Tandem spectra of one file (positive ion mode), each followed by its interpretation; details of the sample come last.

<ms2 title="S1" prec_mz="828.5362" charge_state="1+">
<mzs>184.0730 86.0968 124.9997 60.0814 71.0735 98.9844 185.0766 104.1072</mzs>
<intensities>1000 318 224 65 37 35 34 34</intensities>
<label>"" "C5H12N+" "" "C3H10N+" "" "" "" ""</label>
</ms2>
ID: Ion formula C42H80NNaO11P+; adduct and structure open. Likely class: Glycerophospholipids. Another ion of the same compound would help confirm this. Estimated probability 0.91. Elutes at 197 s.

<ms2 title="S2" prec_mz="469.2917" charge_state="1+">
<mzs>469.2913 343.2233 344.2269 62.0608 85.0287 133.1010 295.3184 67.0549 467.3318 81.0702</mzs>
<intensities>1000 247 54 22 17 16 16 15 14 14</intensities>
<label>"C27H42NaO5+ precursor" "C20H32NaO3+" "" "" "C4H5O2+" "C10H13+" "" "C5H7+" "" "C6H9+"</label>
</ms2>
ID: Ion formula C27H42NaO5+; adduct and structure open. Another ion of the same compound would help confirm this. Estimated probability 0.94. Elutes at 194 s.

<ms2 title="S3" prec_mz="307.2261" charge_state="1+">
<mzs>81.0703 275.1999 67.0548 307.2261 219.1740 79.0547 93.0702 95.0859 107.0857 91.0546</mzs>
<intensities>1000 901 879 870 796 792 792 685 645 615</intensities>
<label>"C6H9+" "C18H27O2+ loss of CH4O" "C5H7+" "C19H31O3+ precursor" "C15H23O+ loss of C4H8O2" "C6H7+" "C7H9+" "C7H11+" "C8H11+" "C7H7+"</label>
</ms2>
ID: Ion formula C19H31O3+; adduct and structure open. Estimated probability 1.00. Elutes at 188 s.

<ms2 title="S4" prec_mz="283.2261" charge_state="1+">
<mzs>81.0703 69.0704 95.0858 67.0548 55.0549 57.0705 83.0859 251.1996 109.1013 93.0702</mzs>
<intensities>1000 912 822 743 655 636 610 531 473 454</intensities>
<label>"C6H9+" "C5H9+" "C7H11+" "C5H7+" "C4H7+" "C4H9+" "C6H11+" "" "C8H13+" "C7H9+"</label>
</ms2>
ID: Ion formula C17H31O3+; adduct and structure open. Estimated probability 0.99. Elutes at 190 s.

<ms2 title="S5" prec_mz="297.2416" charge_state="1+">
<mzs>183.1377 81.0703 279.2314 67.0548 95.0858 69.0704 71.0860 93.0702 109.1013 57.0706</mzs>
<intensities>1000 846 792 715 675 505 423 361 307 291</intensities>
<label>"C11H19O2+" "C6H9+" "C18H31O2+ loss of H2O" "C5H7+" "C7H11+" "C5H9+" "C5H11+" "C7H9+" "C8H13+" "C4H9+"</label>
</ms2>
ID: Ion formula C18H33O3+; adduct and structure open. Estimated probability 1.00. Elutes at 185 s.

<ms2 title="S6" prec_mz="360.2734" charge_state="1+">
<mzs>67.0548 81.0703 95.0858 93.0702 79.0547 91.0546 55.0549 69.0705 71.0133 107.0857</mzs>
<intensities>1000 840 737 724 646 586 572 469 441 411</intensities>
<label>"C5H7+" "C6H9+" "C7H11+" "C7H9+" "C6H7+" "C7H7+" "C4H7+" "C5H9+" "C3H3O2+" "C8H11+"</label>
</ms2>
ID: Ion formula C19H38NO5+; adduct and structure open. Likely class: Fatty Acyls. Estimated probability 1.00. Elutes at 184 s.

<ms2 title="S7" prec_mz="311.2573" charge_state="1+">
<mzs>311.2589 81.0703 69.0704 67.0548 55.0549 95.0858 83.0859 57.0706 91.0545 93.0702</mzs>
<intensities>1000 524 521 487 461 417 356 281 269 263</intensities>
<label>"C19H35O3+ precursor" "C6H9+" "C5H9+" "C5H7+" "C4H7+" "C7H11+" "C6H11+" "C4H9+" "C7H7+" "C7H9+"</label>
</ms2>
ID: Ion formula C19H35O3+; adduct and structure open. Estimated probability 1.00. Elutes at 188 s.

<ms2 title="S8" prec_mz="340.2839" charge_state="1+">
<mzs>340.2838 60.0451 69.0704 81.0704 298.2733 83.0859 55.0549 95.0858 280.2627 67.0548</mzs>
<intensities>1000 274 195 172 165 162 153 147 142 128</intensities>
<label>"C20H38NO3+ precursor" "C2H6NO+" "C5H9+" "C6H9+" "C18H36NO2+ loss of C2H2O" "C6H11+" "C4H7+" "C7H11+" "C18H34NO+ loss of C2H4O2" "C5H7+"</label>
</ms2>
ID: Likely formula C20H37NO3 ([M+H]+, ion C20H38NO3+). Likely class: Fatty Acyls. Estimated probability 0.79. Elutes at 189 s.

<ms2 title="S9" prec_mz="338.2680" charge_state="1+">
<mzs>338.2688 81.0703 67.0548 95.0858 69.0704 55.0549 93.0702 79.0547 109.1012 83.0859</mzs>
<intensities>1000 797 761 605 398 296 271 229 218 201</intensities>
<label>"C20H36NO3+ precursor" "C6H9+" "C5H7+" "C7H11+" "C5H9+" "C4H7+" "C7H9+" "C6H7+" "C8H13+" "C6H11+"</label>
</ms2>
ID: Ion formula C20H36NO3+; adduct and structure open. Estimated probability 1.00. Elutes at 186 s.

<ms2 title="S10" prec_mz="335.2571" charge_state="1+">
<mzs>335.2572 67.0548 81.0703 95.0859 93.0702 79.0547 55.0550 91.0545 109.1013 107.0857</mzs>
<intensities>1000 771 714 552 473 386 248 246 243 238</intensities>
<label>"C21H35O3+ precursor" "C5H7+" "C6H9+" "C7H11+" "C7H9+" "C6H7+" "C4H7+" "C7H7+" "C8H13+" "C8H11+"</label>
</ms2>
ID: Ion formula C21H35O3+; adduct and structure open. Estimated probability 1.00. Elutes at 186 s.

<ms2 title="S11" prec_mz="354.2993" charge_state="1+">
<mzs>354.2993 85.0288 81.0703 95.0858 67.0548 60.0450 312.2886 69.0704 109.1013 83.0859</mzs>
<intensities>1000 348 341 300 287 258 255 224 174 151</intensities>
<label>"C21H40NO3+ precursor" "C4H5O2+" "C6H9+" "C7H11+" "C5H7+" "" "" "C5H9+" "C8H13+" "C6H11+"</label>
</ms2>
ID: Ion formula C21H40NO3+; adduct and structure open. Estimated probability 1.00. Elutes at 202 s.

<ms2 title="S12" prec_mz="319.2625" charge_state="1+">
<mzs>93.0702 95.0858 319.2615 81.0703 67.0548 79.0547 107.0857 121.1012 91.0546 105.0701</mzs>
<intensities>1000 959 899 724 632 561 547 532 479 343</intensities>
<label>"C7H9+" "C7H11+" "C21H35O2+ precursor" "C6H9+" "C5H7+" "C6H7+" "C8H11+" "C9H13+" "C7H7+" "C8H9+"</label>
</ms2>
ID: Level 3: related to FA 18:4, with +C3H6 (+42.0470 Da). So [M+H]+ of C21H34O2. Most simply C3H6 more (longer chain), position undetermined. The formula is firmer than the structure. Elutes at 195 s.

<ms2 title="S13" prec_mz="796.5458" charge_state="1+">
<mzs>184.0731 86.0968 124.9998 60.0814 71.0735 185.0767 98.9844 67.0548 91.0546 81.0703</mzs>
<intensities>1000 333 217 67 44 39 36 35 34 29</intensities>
<label>"" "C5H12N+" "" "C3H10N+" "" "" "" "" "" ""</label>
</ms2>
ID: Ion formula C42H80NNaO9P+; adduct and structure open. Likely class: Glycerophospholipids. Another ion of the same compound would help confirm this. Estimated probability 0.92. Elutes at 206 s.

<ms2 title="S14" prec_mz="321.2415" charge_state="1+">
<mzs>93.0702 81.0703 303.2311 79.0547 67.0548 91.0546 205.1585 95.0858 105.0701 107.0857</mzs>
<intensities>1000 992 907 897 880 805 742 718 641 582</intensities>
<label>"C7H9+" "C6H9+" "C20H31O2+ loss of H2O" "C6H7+" "C5H7+" "C7H7+" "C14H21O+" "C7H11+" "C8H9+" "C8H11+"</label>
</ms2>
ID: Likely formula C20H32O3 ([M+H]+, ion C20H33O3+). Estimated probability 0.80. Elutes at 185 s.

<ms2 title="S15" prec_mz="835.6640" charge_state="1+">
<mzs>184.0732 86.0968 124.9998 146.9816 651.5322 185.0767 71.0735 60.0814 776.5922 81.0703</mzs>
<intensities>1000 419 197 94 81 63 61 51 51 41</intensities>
<label>"" "C5H12N+" "" "C2H5NaO4P+" "" "" "" "C3H10N+" "C44H84NNaO6P+ loss of C3H9N" "C6H9+"</label>
</ms2>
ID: Ion formula C47H93N2NaO6P+; adduct and structure open. Likely class: Sphingolipids. Estimated probability 0.92. Elutes at 213 s.

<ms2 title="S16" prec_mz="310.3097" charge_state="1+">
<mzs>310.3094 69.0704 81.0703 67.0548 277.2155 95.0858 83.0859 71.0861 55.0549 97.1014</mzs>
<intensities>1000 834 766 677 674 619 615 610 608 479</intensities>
<label>"C20H40NO+ precursor" "C5H9+" "C6H9+" "C5H7+" "" "C7H11+" "C6H11+" "C5H11+" "C4H7+" "C7H13+"</label>
</ms2>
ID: Best ion formula, uncertain: C20H40NO+. Estimated probability 0.81. Elutes at 206 s.

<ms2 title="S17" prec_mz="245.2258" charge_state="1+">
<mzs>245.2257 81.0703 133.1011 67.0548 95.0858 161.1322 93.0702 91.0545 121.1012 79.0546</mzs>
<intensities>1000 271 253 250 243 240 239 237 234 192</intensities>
<label>"C18H29+ precursor" "C6H9+" "C10H13+" "C5H7+" "C7H11+" "C12H17+ loss of C6H12" "C7H9+" "C7H7+" "C9H13+" "C6H7+"</label>
</ms2>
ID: Ion formula C18H29+; adduct and structure open. Estimated probability 1.00. Elutes at 190 s.

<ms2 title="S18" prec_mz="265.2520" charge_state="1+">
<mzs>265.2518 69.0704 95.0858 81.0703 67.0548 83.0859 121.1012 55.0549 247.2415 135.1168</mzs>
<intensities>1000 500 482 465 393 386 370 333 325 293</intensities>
<label>"C18H33O+ precursor" "C5H9+" "C7H11+" "C6H9+" "C5H7+" "C6H11+" "C9H13+" "C4H7+" "C18H31+ loss of H2O" "C10H15+"</label>
</ms2>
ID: Ion formula C18H33O+; adduct and structure open. Likely class: Fatty Acyls. Estimated probability 1.00. Elutes at 196 s.

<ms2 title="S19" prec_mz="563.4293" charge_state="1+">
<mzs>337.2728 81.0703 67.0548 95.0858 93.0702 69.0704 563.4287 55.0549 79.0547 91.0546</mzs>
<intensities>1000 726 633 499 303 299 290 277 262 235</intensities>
<label>"C21H37O3+" "C6H9+" "C5H7+" "C7H11+" "C7H9+" "C5H9+" "C34H59O6+ precursor" "C4H7+" "C6H7+" "C7H7+"</label>
</ms2>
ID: Best ion formula, uncertain: C34H59O6+. Estimated probability 0.74. Elutes at 192 s.

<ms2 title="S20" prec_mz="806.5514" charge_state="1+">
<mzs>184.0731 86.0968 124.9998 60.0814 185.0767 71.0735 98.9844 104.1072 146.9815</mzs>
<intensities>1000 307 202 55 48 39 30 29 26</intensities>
<label>"C5H15NO4P+" "C5H12N+" "C2H6O4P+" "C3H10N+" "" "" "" "" ""</label>
</ms2>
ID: Ion formula C42H81NO11P+; adduct and structure open. Likely class: Glycerophospholipids. Estimated probability 0.96. Elutes at 200 s.

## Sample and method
Organism: Mus musculus
MS platform: Q Exactive Plus
Run details: material: oesophagus; time: 17 days after infection; health: acute Chagas disease; treatment: infected, benznidazole; method: C8 column, positive mode, Q Exactive Plus; strain: C3H/HeJ
Data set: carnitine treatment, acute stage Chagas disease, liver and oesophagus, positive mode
